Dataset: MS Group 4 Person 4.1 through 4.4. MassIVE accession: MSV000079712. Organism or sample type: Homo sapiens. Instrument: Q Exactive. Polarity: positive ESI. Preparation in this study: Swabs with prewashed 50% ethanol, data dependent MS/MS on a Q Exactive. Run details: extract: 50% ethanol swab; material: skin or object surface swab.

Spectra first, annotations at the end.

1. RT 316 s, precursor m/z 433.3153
75.0447: 1.00 <C3H7O2+>
81.0705: 0.20 <C6H9+>
83.0497: 0.09 <C5H7O+>
83.0861: 0.08 <C6H11+>
85.1017: 0.14 <C6H13+>
87.0446: 0.26 <C4H7O2+>
93.0551: 0.11 <C3H9O3+>
95.0860: 0.30 <C7H11+>
97.1016: 0.09 <C7H13+>
101.0601: 0.16 <C5H9O2+>
109.1015: 0.16 <C8H13+>
113.0600: 0.10 <C6H9O2+>
119.0705: 0.09 <C5H11O3+>
121.0286: 0.07 <C7H5O2+>
123.1170: 0.07 <C9H15+>
129.0547: 0.30 <C6H9O3+>
131.0704: 0.81 <C6H11O3+>
149.0809: 0.41 <C6H13O4+>
211.2055: 0.11 <C14H27O+>
285.2422: 0.69 <C17H33O3+>
286.2456: 0.15
415.3054: 0.12 <C23H43O6+>
2. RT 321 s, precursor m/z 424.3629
85.1017: 0.05 <C6H13+>
89.0602: 0.27
133.0860: 0.14
239.1487: 0.05 <C10H23O6+>
322.3101: 1.00 <C21H40NO+>
323.3134: 0.16
407.3362: 0.07 <C22H47O6+>
3. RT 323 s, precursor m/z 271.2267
81.0705: 0.74 <C6H9+>
83.0861: 0.35 <C6H11+>
95.0860: 1.00 <C7H11+>
97.1016: 0.39 <C7H13+>
109.1015: 0.67 <C8H13+>
111.1171: 0.27 <C8H15+>
119.0857: 0.11 <C9H11+>
121.1014: 0.19 <C9H13+>
123.1170: 0.37 <C9H15+>
125.1326: 0.10
133.1013: 0.16
135.1169: 0.20 <C10H15+>
137.1324: 0.21 <C10H17+>
147.1168: 0.16 <C11H15+>
151.1118: 0.11
151.1481: 0.13
161.1324: 0.14
207.2106: 0.26 <C15H27+>
217.1950: 0.54 <C16H25+>
218.1986: 0.13
235.2055: 0.39 <C16H27O+>
271.2282: 0.14 <C16H31O3+ precursor>
4. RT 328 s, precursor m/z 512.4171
85.1018: 0.18 <C6H13+>
87.0446: 0.05 <C4H7O2+>
89.0602: 1.00 <C4H9O2+>
90.0635: 0.05
97.1016: 0.04 <C7H13+>
117.0912: 0.05 <C6H13O2+>
133.0860: 0.58 <C6H13O3+>
134.0893: 0.04
177.1121: 0.19 <C8H17O4+>
257.2472: 0.08 <C16H33O2+>
301.2734: 0.05
327.2011: 0.09 <C14H31O8+>
495.3891: 0.16 <C26H55O8+>
496.3925: 0.05
5. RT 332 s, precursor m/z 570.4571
85.1017: 0.30 <C6H13+>
87.0446: 0.05 <C4H7O2+>
89.0602: 1.00 <C4H9O2+>
90.0635: 0.05
99.1173: 0.05 <C7H15+>
111.1171: 0.04 <C8H15+>
113.1327: 0.04 <C8H17+>
117.0912: 0.06 <C6H13O2+>
133.0860: 0.72 <C6H13O3+>
134.0893: 0.05
177.1121: 0.26 <C8H17O4+>
221.1382: 0.05 <C10H21O5+>
271.2631: 0.04 <C17H35O2+>
315.2889: 0.05
371.2273: 0.11 <C16H35O9+>
553.4308: 0.15 <C29H61O9+>
554.4340: 0.06
6. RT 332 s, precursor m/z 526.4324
85.1017: 0.28 <C6H13+>
89.0602: 1.00
90.0635: 0.04
99.1173: 0.04 <C7H15+>
111.1171: 0.04 <C8H15+>
117.0912: 0.05 <C6H13O2+>
133.0860: 0.73
134.0893: 0.05
177.1121: 0.25
221.1381: 0.05
315.2889: 0.04
327.2010: 0.18 <C14H31O8+>
509.4044: 0.21 <C27H57O8+>
510.4077: 0.09
7. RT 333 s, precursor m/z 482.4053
85.1018: 0.30 <C6H13+>
89.0602: 1.00
90.0635: 0.05
99.1172: 0.04 <C7H15+>
133.0860: 0.68
134.0893: 0.05
177.1122: 0.23
283.1749: 0.29 <C12H27O7+>
284.1783: 0.05
465.3785: 0.27 <C25H53O7+>
466.3820: 0.10
8. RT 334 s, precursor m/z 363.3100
85.1018: 0.16 <C6H13+>
89.0602: 1.00
90.0635: 0.04
107.0706: 0.06 <C4H11O3+>
133.0860: 0.35
151.0966: 0.06 <C6H15O4+>
177.1121: 0.06
195.1227: 0.21 <C8H19O5+>
363.3092: 0.06 <C20H43O5+ precursor>
9. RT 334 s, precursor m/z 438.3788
85.1017: 0.30 <C6H13+>
89.0602: 1.00
90.0636: 0.05
133.0860: 0.75
134.0892: 0.05
151.0964: 0.06 <C6H15O4+>
177.1121: 0.15
195.1227: 0.05 <C8H19O5+>
239.1488: 0.44 <C10H23O6+>
240.1522: 0.05
421.3521: 0.35 <C23H49O6+>
422.3556: 0.11
10. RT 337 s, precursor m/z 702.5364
85.1017: 0.15 <C6H13+>
87.0446: 0.10 <C4H7O2+>
89.0602: 1.00 <C4H9O2+>
90.0634: 0.04
117.0912: 0.08 <C6H13O2+>
133.0860: 0.60 <C6H13O3+>
177.1121: 0.20 <C8H17O4+>
221.1381: 0.05 <C10H21O5+>
271.2628: 0.04 <C17H35O2+>
702.5388: 0.04 <C35H76NO12+ precursor>
11. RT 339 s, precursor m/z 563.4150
75.0447: 0.90 <C3H7O2+>
81.0705: 0.25 <C6H9+>
83.0861: 0.16 <C6H11+>
85.1017: 0.11 <C6H13+>
87.0446: 0.27 <C4H7O2+>
89.0602: 0.37 <C4H9O2+>
95.0860: 0.33 <C7H11+>
97.1016: 0.19 <C7H13+>
101.0601: 0.13 <C5H9O2+>
109.1015: 0.25 <C8H13+>
113.0600: 0.16 <C6H9O2+>
123.1170: 0.12 <C9H15+>
129.0547: 0.33 <C6H9O3+>
131.0704: 1.00 <C6H11O3+>
133.0860: 0.21 <C6H13O3+>
149.0809: 0.45 <C6H13O4+>
177.1122: 0.09 <C8H17O4+>
187.0965: 0.09 <C9H15O4+>
341.3049: 0.61 <C21H41O3+>
342.3082: 0.14
415.3410: 0.12 <C24H47O5+>
471.3669: 0.12 <C27H51O6+>
12. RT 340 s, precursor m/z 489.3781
75.0447: 1.00 <C3H7O2+>
81.0705: 0.33 <C6H9+>
83.0497: 0.07 <C5H7O+>
83.0861: 0.19 <C6H11+>
87.0446: 0.28 <C4H7O2+>
93.0551: 0.09 <C3H9O3+>
95.0860: 0.48 <C7H11+>
97.1017: 0.22 <C7H13+>
101.0601: 0.15 <C5H9O2+>
109.1015: 0.34 <C8H13+>
111.1172: 0.10 <C8H15+>
113.0600: 0.09 <C6H9O2+>
119.0705: 0.08 <C5H11O3+>
123.1170: 0.15 <C9H15+>
129.0547: 0.35 <C6H9O3+>
131.0704: 0.90 <C6H11O3+>
137.1325: 0.07 <C10H17+>
149.0809: 0.39 <C6H13O4+>
187.0964: 0.07 <C9H15O4+>
341.3048: 0.72 <C21H41O3+>
342.3083: 0.20
471.3678: 0.15 <C27H51O6+>
13. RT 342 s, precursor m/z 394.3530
85.1018: 0.15 <C6H13+>
89.0603: 1.00
90.0636: 0.05
107.0707: 0.08 <C4H11O3+>
133.0860: 0.47
151.0966: 0.07 <C6H15O4+>
177.1122: 0.12
195.1228: 0.59 <C8H19O5+>
196.1262: 0.06
377.3262: 0.32 <C21H45O5+>
378.3303: 0.09
14. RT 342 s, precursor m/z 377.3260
85.1018: 0.19 <C6H13+>
87.0447: 0.05 <C4H7O2+>
89.0603: 1.00
90.0636: 0.05
103.0394: 0.05 <C4H7O3+>
107.0707: 0.09 <C4H11O3+>
133.0861: 0.40
151.0966: 0.07 <C6H15O4+>
177.1123: 0.08
195.1228: 0.29 <C8H19O5+>
377.3273: 0.06 <C21H45O5+ precursor>
15. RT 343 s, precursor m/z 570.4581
81.0705: 0.05
83.0862: 0.04 <C6H11+>
85.1018: 0.17 <C6H13+>
87.0446: 0.06 <C4H7O2+>
89.0603: 1.00 <C4H9O2+>
90.0635: 0.05
95.0861: 0.05
97.1016: 0.05 <C7H13+>
117.0913: 0.06 <C6H13O2+>
133.0860: 0.64 <C6H13O3+>
134.0893: 0.05
177.1122: 0.22 <C8H17O4+>
271.2632: 0.04 <C17H35O2+>
371.2276: 0.12 <C16H35O9+>
447.3460: 0.04
553.4313: 0.10 <C29H61O9+>
16. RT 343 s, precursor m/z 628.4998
85.1017: 0.10 <C6H13+>
87.0446: 0.06 <C4H7O2+>
89.0602: 1.00 <C4H9O2+>
90.0634: 0.04
117.0912: 0.04 <C6H13O2+>
133.0860: 0.70 <C6H13O3+>
134.0893: 0.05
177.1121: 0.23 <C8H17O4+>
221.1382: 0.04 <C10H21O5+>
415.2535: 0.16 <C18H39O10+>
17. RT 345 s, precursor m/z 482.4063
81.0705: 0.06 <C6H9+>
85.1018: 0.16 <C6H13+>
87.0446: 0.04 <C4H7O2+>
89.0603: 1.00
90.0634: 0.05
97.1016: 0.04 <C7H13+>
133.0860: 0.57
177.1122: 0.21
271.2629: 0.05
283.1750: 0.22 <C12H27O7+>
447.3465: 0.04
465.3790: 0.18 <C25H53O7+>
466.3827: 0.06
18. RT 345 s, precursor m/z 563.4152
75.0447: 0.66 <C3H7O2+>
81.0705: 0.25 <C6H9+>
83.0861: 0.18 <C6H11+>
87.0446: 0.19 <C4H7O2+>
89.0602: 0.20 <C4H9O2+>
95.0860: 0.37 <C7H11+>
97.1016: 0.22 <C7H13+>
101.0601: 0.11 <C5H9O2+>
109.1015: 0.27 <C8H13+>
113.0600: 0.13 <C6H9O2+>
123.1170: 0.13 <C9H15+>
129.0548: 0.33 <C6H9O3+>
131.0704: 1.00 <C6H11O3+>
133.0860: 0.10 <C6H13O3+>
149.0809: 0.36 <C6H13O4+>
187.0965: 0.13 <C9H15O4+>
205.1069: 0.15 <C9H17O5+>
341.3048: 0.74 <C21H41O3+>
342.3081: 0.22
415.3414: 0.19 <C24H47O5+>
471.3676: 0.14 <C27H51O6+>
545.4046: 0.14 <C30H57O8+>
19. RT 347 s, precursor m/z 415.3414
75.0447: 1.00 <C3H7O2+>
81.0705: 0.73 <C6H9+>
82.0738: 0.05
83.0861: 0.52 <C6H11+>
85.1018: 0.15 <C6H13+>
87.0446: 0.07 <C4H7O2+>
95.0860: 0.99 <C7H11+>
96.0893: 0.08
97.1016: 0.67 <C7H13+>
98.1049: 0.05
109.1015: 0.85 <C8H13+>
110.1049: 0.07
111.1172: 0.35 <C8H15+>
123.1170: 0.42 <C9H15+>
125.1327: 0.07 <C9H17+>
131.0704: 0.53 <C6H11O3+>
137.1325: 0.20 <C10H17+>
151.1484: 0.12 <C11H19+>
165.1638: 0.06 <C12H21+>
249.2575: 0.15 <C18H33+>
341.3054: 0.08 <C21H41O3+>
415.3365: 0.39
20. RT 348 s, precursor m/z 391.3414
85.1018: 0.16 <C6H13+>
89.0602: 1.00
90.0635: 0.05
107.0706: 0.07 <C4H11O3+>
133.0860: 0.39
149.0233: 0.21
151.0964: 0.07 <C6H15O4+>
177.1120: 0.08
195.1227: 0.28 <C8H19O5+>
391.3418: 0.06 <C22H47O5+ precursor>

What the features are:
1 (433.3153): Tentative composition C23H45O7+.
2 (424.3629): Composition C22H50NO6+; not identified further. Class: Organooxygen compounds.
3 (271.2267): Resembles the [M+H]+ spectrum of 8-hydroxy-8-(3-octyloxiran-2-yl)octanoic acid (CCCCCCCCC1OC1C(O)CCCCCCC(=O)O, m/z 315.2530); the precursor differs by -C2H4O. Likely C16H30O3, observed as [M+H]+. The formula is firmer than the structure.
4 (512.4171): Composition C26H58NO8+; not identified further. Class: Organooxygen compounds.
5 (570.4571): Level 3: related to the [M+NH4]+ ion of Polidocanol, CCCCCCCCCCCCOCCOCCOCCOCCOCCOCCOCCOCCOCCO, with -CH2O (-30.0106 Da). Formula C29H60O9, [M+NH4]+. Treat the relationship as a lead only.
6 (526.4324): Likely formula C27H56O8 ([M+NH4]+, ion C27H60NO8+). Class: Organooxygen compounds.
Possible structures for C27H56O8 [M+NH4]+ (probability): CCCCCCCCCCCCCOCCOCCOCCOCCOCCOCCOCCO (19%); CCCCCCCCCCCC(C)OCCOCCOCCOCCOCCOCCOCCO (in silico) (10%); other (71%)
7 (482.4053): Likely formula C25H52O7 ([M+NH4]+, ion C25H56NO7+). Class: Organooxygen compounds.
Possible structures for C25H52O7 [M+NH4]+ (probability): CCCCCCCCCCCCCOCCOCCOCCOCCOCCOCCO (30%); CC(C)CCCCCCCCCCOCCOCCOCCOCCOCCOCCO (9%); other (61%)
8 (363.3100): Composition C20H43O5+; not identified further. Class: Organooxygen compounds.
9 (438.3788): Likely formula C23H48O6 ([M+NH4]+, ion C23H52NO6+). Class: Organooxygen compounds.
Possible structures for C23H48O6 [M+NH4]+ (probability): 2-[2-[2-[2-(2-tridecoxyethoxy)ethoxy]ethoxy]ethoxy]ethanol, CCCCCCCCCCCCCOCCOCCOCCOCCOCCO (30%); other (70%)
10 (702.5364): Likely formula C35H72O12 ([M+NH4]+, ion C35H76NO12+). Class: Organooxygen compounds.
Possible structures for C35H72O12 [M+NH4]+ (probability): CCCCCCCCCCCCCOCCOCCOCCOCCOCCOCCOCCOCCOCCOCCOCCO (30%); CC(C)CCCCCCCCCCOCCOCCOCCOCCOCCOCCOCCOCCOCCOCCOCCO (8%); other (62%)
11 (563.4150): Likely formula C30H58O9 ([M+H]+, ion C30H59O9+).
12 (489.3781): Composition C27H53O7+; not identified further. Class: Glycerolipids.
13 (394.3530): Likely formula C21H44O5 ([M+NH4]+, ion C21H48NO5+). Class: Organooxygen compounds.
Possible structures for C21H44O5 [M+NH4]+ (probability): 2-[2-[2-(2-tridecoxyethoxy)ethoxy]ethoxy]ethanol, CCCCCCCCCCCCCOCCOCCOCCOCCO (30%); 2-[2-[2-[2-(11-methyldodecoxy)ethoxy]ethoxy]ethoxy]ethanol, CC(C)CCCCCCCCCCOCCOCCOCCOCCO (5%); other (65%)
14 (377.3260): Likely formula C21H44O5 ([M+H]+, ion C21H45O5+). Class: Organooxygen compounds.
Possible structures for C21H44O5 [M+H]+ (probability): 2-[2-[2-(2-tridecoxyethoxy)ethoxy]ethoxy]ethanol, CCCCCCCCCCCCCOCCOCCOCCOCCO (43%); 2-[2-[2-[2-(11-methyldodecoxy)ethoxy]ethoxy]ethoxy]ethanol, CC(C)CCCCCCCCCCOCCOCCOCCOCCO (5%); other (52%)
15 (570.4581): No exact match. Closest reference: Polidocanol, CCCCCCCCCCCCOCCOCCOCCOCCOCCOCCOCCOCCOCCO ([M+NH4]+ 600.4681), shifted by -30.0106 (-CH2O). Formula C29H60O9, [M+NH4]+. Treat the relationship as a lead only.
16 (628.4998): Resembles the [M+NH4]+ spectrum of Polidocanol (CCCCCCCCCCCCOCCOCCOCCOCCOCCOCCOCCOCCOCCO, m/z 600.4681); the precursor differs by +C2H4. Ion C32H70NO10+, neutral C32H66O10. Reads as C2H4 more (chain two carbons longer, or two methyls). The link is tentative.
17 (482.4063): Likely formula C25H52O7 ([M+NH4]+, ion C25H56NO7+). Class: Organooxygen compounds.
Possible structures for C25H52O7 [M+NH4]+ (probability): CCCCCCCCCCCCCOCCOCCOCCOCCOCCOCCO (30%); CC(C)CCCCCCCCCCOCCOCCOCCOCCOCCOCCO (12%); other (58%)
18 (563.4152): Likely formula C30H58O9 ([M+H]+, ion C30H59O9+).
19 (415.3414): Composition C24H47O5+; not identified further. Co-elutes with 18, which gives this ion as a fragment: possibly formed in the source.
20 (391.3414): Composition C22H47O5+; not identified further. Class: Organooxygen compounds.
